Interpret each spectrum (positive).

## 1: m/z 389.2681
high (>30%) at m/z 165.0912 [C10H13O2+].
mid (10-30%) at m/z 81.0701 [C6H9+], 95.0856 [C7H11+], 149.0963 [C10H13O+], 191.1067 [C12H15O2+], 203.1068 [C13H15O2+], 205.1226 [C13H17O2+], 371.2577 [C24H35O3+ (loss of H2O)], 389.2682 [C24H37O4+ (precursor)].
low (<10%) at m/z 166.0947.
-> Ion formula C24H37O4+; adduct and structure open. Likely class: Prenol lipids. (p = 1.00). It comes off at 314 s.

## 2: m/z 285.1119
high (>30%) at m/z 131.0493 [C9H7O+], 181.0497 [C9H9O4+], 285.1119 [C17H17O4+ (precursor)].
low (<10%) at m/z 103.0543 [C8H7+], 132.0527, 173.0598 [C11H9O2+], 179.0704 [C10H11O3+], 182.0531, 243.2871.
-> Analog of Pinocembrin (O=C1CC(c2ccccc2)Oc2cc(O)cc(O)c21); mass difference +28.0313, +C2H4. Formula C17H16O4, [M+H]+. Treat the relationship as a lead only. It comes off at 316 s.

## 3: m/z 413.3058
high (>30%) at m/z 81.0701 [C6H9+], 95.0857 [C7H11+], 97.1013 [C7H13+], 107.0857 [C8H11+], 109.1014 [C8H13+], 119.0857 [C9H11+], 147.1169 [C11H15+], 159.1173 [C12H15+], 395.2942 [C27H39O2+ (loss of H2O)], 413.3062 [C27H41O3+ (precursor)].
-> Ion formula C27H41O3+; adduct and structure open. Likely class: Steroids and steroid derivatives. (p = 1.00). It comes off at 316 s.

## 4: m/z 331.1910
high (>30%) at m/z 203.1068 [C13H15O2+], 331.1904 [C20H27O4+ (precursor)].
mid (10-30%) at m/z 91.0544 [C7H7+].
low (<10%) at m/z 81.0701 [C6H9+], 95.0857 [C7H11+], 107.0857 [C8H11+], 109.1013 [C8H13+], 119.0857 [C9H11+], 121.1013 [C9H13+], 243.1383 [C16H19O2+ (loss of C4H8O2)].
-> Ion formula C20H27O4+; adduct and structure open. (p = 0.90). It comes off at 317 s.

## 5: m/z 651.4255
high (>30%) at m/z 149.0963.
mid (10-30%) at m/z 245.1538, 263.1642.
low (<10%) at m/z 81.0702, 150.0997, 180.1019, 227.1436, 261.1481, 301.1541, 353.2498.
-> Unassigned. It comes off at 320 s.

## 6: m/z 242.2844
high (>30%) at m/z 57.0705 [C4H9+], 242.2845 [C16H36N+ (precursor)].
mid (10-30%) at m/z 71.0859 [C5H11+], 85.1014 [C6H13+].
low (<10%) at m/z 58.0738, 72.0892, 86.1047.
-> Ion formula C16H36N+; adduct and structure open. Likely class: Organonitrogen compounds. (p = 1.00). It comes off at 321 s.

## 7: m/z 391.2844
high (>30%) at m/z 137.0598 [C8H9O2+], 165.0912 [C10H13O2+], 177.0912 [C11H13O2+].
mid (10-30%) at m/z 163.0756 [C10H11O2+], 166.0946, 191.1067 [C12H15O2+], 373.2741 [C24H37O3+ (loss of H2O)].
low (<10%) at m/z 138.0632, 161.0963, 178.0946.
-> Best ion formula, uncertain: C24H39O4+. Another ion of the same compound would help confirm this. (p = 0.89). It comes off at 325 s.

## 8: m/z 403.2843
high (>30%) at m/z 151.0756 [C9H11O2+], 191.1068 [C12H15O2+].
mid (10-30%) at m/z 149.0964 [C10H13O+], 205.1226 [C13H17O2+].
low (<10%) at m/z 95.0856, 152.0789, 177.0913 [C11H13O2+], 192.1102, 385.2740, 403.2830 [C25H39O4+ (precursor)].
-> Ion formula C25H39O4+; adduct and structure open. Likely class: Prenol lipids. (p = 1.00). It comes off at 326 s.

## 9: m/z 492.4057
high (>30%) at m/z 81.0701 [C6H9+], 95.0856 [C7H11+], 107.0856 [C8H11+], 109.1012 [C8H13+], 121.1012 [C9H13+], 123.1168 [C9H15+], 135.1168 [C10H15+], 165.0911 [C10H13O2+], 195.0991, 451.3193.
-> C30H54NO4+; most likely C30H50O4 as [M+NH4]+. No structure assigned. Likely class: Prenol lipids. (p = 0.91). It comes off at 335 s.

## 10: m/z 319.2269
high (>30%) at m/z 109.1013 [C8H13+], 123.1169 [C9H15+], 255.2105 [C19H27+ (loss of CH2O2 + H2O)], 273.2209 [C19H29O+ (loss of CH2O2)], 301.2156 [C20H29O2+ (loss of H2O)], 319.2262 [C20H31O3+ (precursor)].
mid (10-30%) at m/z 147.1168 [C11H15+], 151.1118 [C10H15O+], 193.1220 [C12H17O2+], 274.2245.
-> Ion formula C20H31O3+; adduct and structure open. Likely class: Prenol lipids. (p = 1.00). It comes off at 336 s.

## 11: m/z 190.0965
high (>30%) at m/z 107.0605 [C6H7N2+ (loss of C4H5NO)], 125.0710 [C6H9N2O+ (loss of C4H3N)], 190.0971 [C10H12N3O+ (precursor)].
mid (10-30%) at m/z 84.0446 [C4H6NO+], 130.0247, 148.0868 [C8H10N3+ (loss of C2H2O)], 150.0547.
low (<10%) at m/z 87.0190, 104.0456, 149.0822.
-> C10H12N3O+; most likely C10H11N3O as [M+H]+. No structure assigned. (p = 0.91). It comes off at 348 s.
Candidates for C10H11N3O [M+H]+, with the chance of each: 22% Cc1cc(C)n2c(=O)cc(C)nc2n1 (in silico); 78% not listed

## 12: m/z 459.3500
high (>30%) at m/z 81.0701 [C6H9+], 95.0856 [C7H11+], 107.0856 [C8H11+], 109.1014 [C8H13+], 119.0856 [C9H11+], 121.1012 [C9H13+], 165.0911 [C10H13O2+].
mid (10-30%) at m/z 69.0703 [C5H9+], 93.0700 [C7H9+], 149.1327 [C11H17+].
-> Ion formula C29H47O4+; adduct and structure open. Likely class: Prenol lipids. (p = 1.00). It comes off at 349 s.

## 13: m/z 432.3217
high (>30%) at m/z 137.0599 [C8H9O2+], 148.0757 [C9H10NO+], 165.1025 [C9H13N2O+], 177.0911 [C11H13O2+], 414.3124 [C25H40N3O2+ (loss of H2O)], 432.3224 [C25H42N3O3+ (precursor)].
mid (10-30%) at m/z 119.0856 [C9H11+], 138.0679 [C8H10O2+•], 163.0759 [C10H11O2+], 309.3252.
-> Level 4: C25H41N3O3 | [M+H]+. It comes off at 353 s.

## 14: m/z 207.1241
high (>30%) at m/z 165.1136 [C8H13N4+ (loss of C2H2O)].
mid (10-30%) at m/z 83.0606 [C4H7N2+], 124.0871 [C6H10N3+ (loss of C4H5NO)], 148.0870 [C8H10N3+ (loss of C2H5NO)], 149.0712 [C8H9N2O+ (loss of C2H6N2)], 166.0977 [C8H12N3O+ (loss of C2H3N)], 207.1245 [C10H15N4O+ (precursor)].
low (<10%) at m/z 73.0650 [C4H9O+], 84.0445, 166.1169.
-> Ion formula C10H15N4O+; adduct and structure open. (p = 1.00). It comes off at 355 s.

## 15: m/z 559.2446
high (>30%) at m/z 165.0915, 434.1601 [C26H25FNO2S+].
mid (10-30%) at m/z 83.0857 [C6H11+], 330.0975 [C18H17FNO2S+], 435.1636, 559.2418 [C33H36FN2O3S+ (precursor)].
low (<10%) at m/z 55.0548, 89.0598, 126.0912 [C7H12NO+], 331.1013.
-> Ion C33H36FN2O3S+; neutral C33H35FN2O3S, RDBE 17; structure open. It comes off at 363 s.

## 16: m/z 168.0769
high (>30%) at m/z 126.0663 [C5H8N3O+ (loss of C2H2O)], 150.0663 [C7H8N3O+ (loss of H2O)], 168.0768 [C7H10N3O2+ (precursor)].
mid (10-30%) at m/z 85.0398 [C3H5N2O+ (loss of C4H5NO)], 125.0822, 127.0615.
low (<10%) at m/z 124.0870 [C6H10N3+ (loss of CO2)], 125.0711 [C6H9N2O+ (loss of HNCO)], 127.0504 [C5H7N2O2+ (loss of C2H3N)], 151.0705.
-> C7H10N3O2+; most likely C7H9N3O2 as [M+H]+. No structure assigned. (p = 0.96). It comes off at 364 s.
Candidates for C7H9N3O2 [M+H]+, with the chance of each: 6% N-(6-methoxypyrimidin-4-yl)acetamide, COc1cc(NC(C)=O)ncn1; 4% CC(=O)c1c(N)nc(C)[nH]c1=O (in silico); 3% N-(2-methyl-6-oxo-1H-pyrimidin-4-yl)acetamide, CC(=O)Nc1cc(=O)[nH]c(C)n1 (in silico); 87% not listed

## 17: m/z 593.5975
high (>30%) at m/z 309.3261 [C20H41N2+], 310.3092 [C20H40NO+].
mid (10-30%) at m/z 311.3134, 327.3366 [C20H43N2O+].
low (<10%) at m/z 89.0597, 133.0860, 328.3391, 593.5971 [C38H77N2O2+ (precursor)].
-> Ion formula C38H77N2O2+; adduct and structure open. Likely class: Fatty Acyls. (p = 1.00). It comes off at 365 s.

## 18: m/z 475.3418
high (>30%) at m/z 69.0702 [C5H9+], 81.0702 [C6H9+], 83.0857 [C6H11+], 95.0856 [C7H11+], 97.1013 [C7H13+], 109.1013 [C8H13+], 123.1170 [C9H15+], 139.0754 [C8H11O2+], 165.0910 [C10H13O2+], 203.1061 [C13H15O2+].
-> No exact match. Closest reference: Ergosterol peroxide, CC(C)C(C)C=CC(C)C1CCC2C1(C)CCC1C23C=CC2(CC(O)CCC12C)OO3 ([M+H]+ 429.3363), shifted by +46.0055 (+CH2O2). Likely C29H46O5, observed as [M+H]+. The link is tentative. It comes off at 366 s.

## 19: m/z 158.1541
high (>30%) at m/z 102.0914 [C5H12NO+ (loss of C4H8)], 158.1541 [C9H20NO+ (precursor)].
mid (10-30%) at m/z 100.0758 [C5H10NO+ (loss of C4H10)], 115.9645.
low (<10%) at m/z 57.0703 [C4H9+], 60.0449 [C2H6NO+ (loss of C7H14)], 98.0601, 99.0805 [C6H11O+ (loss of C3H9N)], 99.0917, 117.9594.
-> C9H20NO+; most likely C9H19NO as [M+H]+. No structure assigned. (p = 0.92). It comes off at 372 s.

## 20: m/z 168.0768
high (>30%) at m/z 126.0662 [C5H8N3O+ (loss of C2H2O)], 150.0663 [C7H8N3O+ (loss of H2O)], 168.0769 [C7H10N3O2+ (precursor)].
mid (10-30%) at m/z 85.0398 [C3H5N2O+ (loss of C4H5NO)], 125.0822, 127.0614.
low (<10%) at m/z 89.0598, 124.0869 [C6H10N3+ (loss of CO2)], 127.0503 [C5H7N2O2+ (loss of C2H3N)], 151.0703.
-> C7H10N3O2+; most likely C7H9N3O2 as [M+H]+. No structure assigned. (p = 0.96). It comes off at 374 s.
Candidates for C7H9N3O2 [M+H]+, with the chance of each: 6% N-(6-methoxypyrimidin-4-yl)acetamide, COc1cc(NC(C)=O)ncn1; 4% CC(=O)c1c(N)nc(C)[nH]c1=O (in silico); 3% N-(2-methyl-6-oxo-1H-pyrimidin-4-yl)acetamide, CC(=O)Nc1cc(=O)[nH]c(C)n1 (in silico); 87% not listed

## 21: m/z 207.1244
high (>30%) at m/z 165.1136 [C8H13N4+ (loss of C2H2O)].
mid (10-30%) at m/z 83.0605 [C4H7N2+], 124.0870 [C6H10N3+ (loss of C4H5NO)], 148.0869 [C8H10N3+ (loss of C2H5NO)], 149.0712 [C8H9N2O+ (loss of C2H6N2)], 166.0975 [C8H12N3O+ (loss of C2H3N)], 207.1245 [C10H15N4O+ (precursor)].
low (<10%) at m/z 73.0651 [C4H9O+], 115.9642, 166.1168.
-> Ion formula C10H15N4O+; adduct and structure open. (p = 1.00). It comes off at 377 s.

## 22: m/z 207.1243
high (>30%) at m/z 165.1136 [C8H13N4+ (loss of C2H2O)].
mid (10-30%) at m/z 83.0606 [C4H7N2+], 115.9641, 124.0870 [C6H10N3+ (loss of C4H5NO)], 148.0870 [C8H10N3+ (loss of C2H5NO)], 149.0711 [C8H9N2O+ (loss of C2H6N2)], 166.0976 [C8H12N3O+ (loss of C2H3N)], 207.1244 [C10H15N4O+ (precursor)].
low (<10%) at m/z 73.0651 [C4H9O+], 166.1167.
-> Ion formula C10H15N4O+; adduct and structure open. (p = 0.95). It comes off at 387 s.

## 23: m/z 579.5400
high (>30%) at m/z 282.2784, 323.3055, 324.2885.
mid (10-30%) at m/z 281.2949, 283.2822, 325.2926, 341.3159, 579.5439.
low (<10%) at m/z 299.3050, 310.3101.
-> Unknown. It comes off at 394 s.

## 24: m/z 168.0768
high (>30%) at m/z 126.0663 [C5H8N3O+ (loss of C2H2O)], 150.0663 [C7H8N3O+ (loss of H2O)], 168.0768 [C7H10N3O2+ (precursor)].
mid (10-30%) at m/z 85.0398 [C3H5N2O+ (loss of C4H5NO)], 125.0822, 127.0613.
low (<10%) at m/z 59.0609 [C2H7N2+], 125.0712 [C6H9N2O+ (loss of HNCO)], 127.0501 [C5H7N2O2+ (loss of C2H3N)], 151.0706.
-> C7H10N3O2+; most likely C7H9N3O2 as [M+H]+. No structure assigned. (p = 0.96). It comes off at 395 s.
Candidates for C7H9N3O2 [M+H]+, with the chance of each: 6% N-(6-methoxypyrimidin-4-yl)acetamide, COc1cc(NC(C)=O)ncn1; 4% CC(=O)c1c(N)nc(C)[nH]c1=O (in silico); 3% N-(2-methyl-6-oxo-1H-pyrimidin-4-yl)acetamide, CC(=O)Nc1cc(=O)[nH]c(C)n1 (in silico); 87% not listed

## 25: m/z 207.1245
high (>30%) at m/z 165.1136 [C8H13N4+ (loss of C2H2O)], 166.0975 [C8H12N3O+ (loss of C2H3N)].
mid (10-30%) at m/z 83.0605 [C4H7N2+], 115.9641, 124.0870 [C6H10N3+ (loss of C4H5NO)], 148.0869 [C8H10N3+ (loss of C2H5NO)], 149.0711 [C8H9N2O+ (loss of C2H6N2)], 207.1248 [C10H15N4O+ (precursor)].
low (<10%) at m/z 73.0651 [C4H9O+], 166.1166.
-> Ion formula C10H15N4O+; adduct and structure open. (p = 0.95). It comes off at 398 s.

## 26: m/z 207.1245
high (>30%) at m/z 165.1136 [C8H13N4+ (loss of C2H2O)].
mid (10-30%) at m/z 83.0606 [C4H7N2+], 115.9641, 124.0870 [C6H10N3+ (loss of C4H5NO)], 148.0869 [C8H10N3+ (loss of C2H5NO)], 149.0710 [C8H9N2O+ (loss of C2H6N2)], 166.0975 [C8H12N3O+ (loss of C2H3N)], 207.1246 [C10H15N4O+ (precursor)].
low (<10%) at m/z 73.0651 [C4H9O+], 166.1167.
-> Ion formula C10H15N4O+; adduct and structure open. (p = 0.95). It comes off at 408 s.

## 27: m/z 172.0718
high (>30%) at m/z 130.0612 [C4H8N3O2+ (loss of C2H2O)].
low (<10%) at m/z 72.0447 [C3H6NO+], 89.0710 [C3H9N2O+ (loss of C3HNO2)], 100.1121, 113.0346, 131.0657, 131.0812, 172.0716 [C6H10N3O3+ (precursor)].
-> C6H10N3O3+; most likely C6H9N3O3 as [M+H]+. No structure assigned. (p = 0.98). It comes off at 409 s.
Candidates for C6H9N3O3 [M+H]+, with the chance of each: 9% CC(=O)NC1CNC(=O)NC1=O (in silico); 8% N-(4-methyl-2,5-dioxoimidazolidin-4-yl)acetamide, CC(=O)NC1(C)NC(=O)NC1=O; 7% N-[(2,5-dioxoimidazolidin-4-yl)methyl]acetamide, CC(=O)NCC1NC(=O)NC1=O; 5% N-(3-methyl-2,5-dioxoimidazolidin-4-yl)acetamide, CC(=O)NC1C(=O)NC(=O)N1C; 71% not listed

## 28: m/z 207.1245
high (>30%) at m/z 124.0870 [C6H10N3+ (loss of C4H5NO)], 165.1136 [C8H13N4+ (loss of C2H2O)], 166.0975 [C8H12N3O+ (loss of C2H3N)], 207.1249 [C10H15N4O+ (precursor)].
mid (10-30%) at m/z 73.0652 [C4H9O+], 83.0605 [C4H7N2+], 148.0869 [C8H10N3+ (loss of C2H5NO)], 149.0711 [C8H9N2O+ (loss of C2H6N2)], 190.0974 [C10H12N3O+ (loss of NH3)].
low (<10%) at m/z 115.9642.
-> Ion formula C10H15N4O+; adduct and structure open. (p = 0.95). It comes off at 418 s.

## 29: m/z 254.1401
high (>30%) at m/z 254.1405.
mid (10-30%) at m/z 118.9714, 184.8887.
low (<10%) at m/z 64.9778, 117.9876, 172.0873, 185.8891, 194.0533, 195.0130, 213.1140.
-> No confident match or formula. It comes off at 419 s.

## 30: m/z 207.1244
high (>30%) at m/z 165.1137 [C8H13N4+ (loss of C2H2O)], 166.0977 [C8H12N3O+ (loss of C2H3N)], 207.1248 [C10H15N4O+ (precursor)].
mid (10-30%) at m/z 83.0606 [C4H7N2+], 124.0870 [C6H10N3+ (loss of C4H5NO)], 148.0870 [C8H10N3+ (loss of C2H5NO)], 149.0710 [C8H9N2O+ (loss of C2H6N2)], 190.0974 [C10H12N3O+ (loss of NH3)].
low (<10%) at m/z 73.0651 [C4H9O+], 166.1197.
-> Ion formula C10H15N4O+; adduct and structure open. (p = 0.95). It comes off at 429 s.

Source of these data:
Source: Rattus norvegicus
Acquired on: Q Exactive
Material: feces
Study: ONR RatStudy
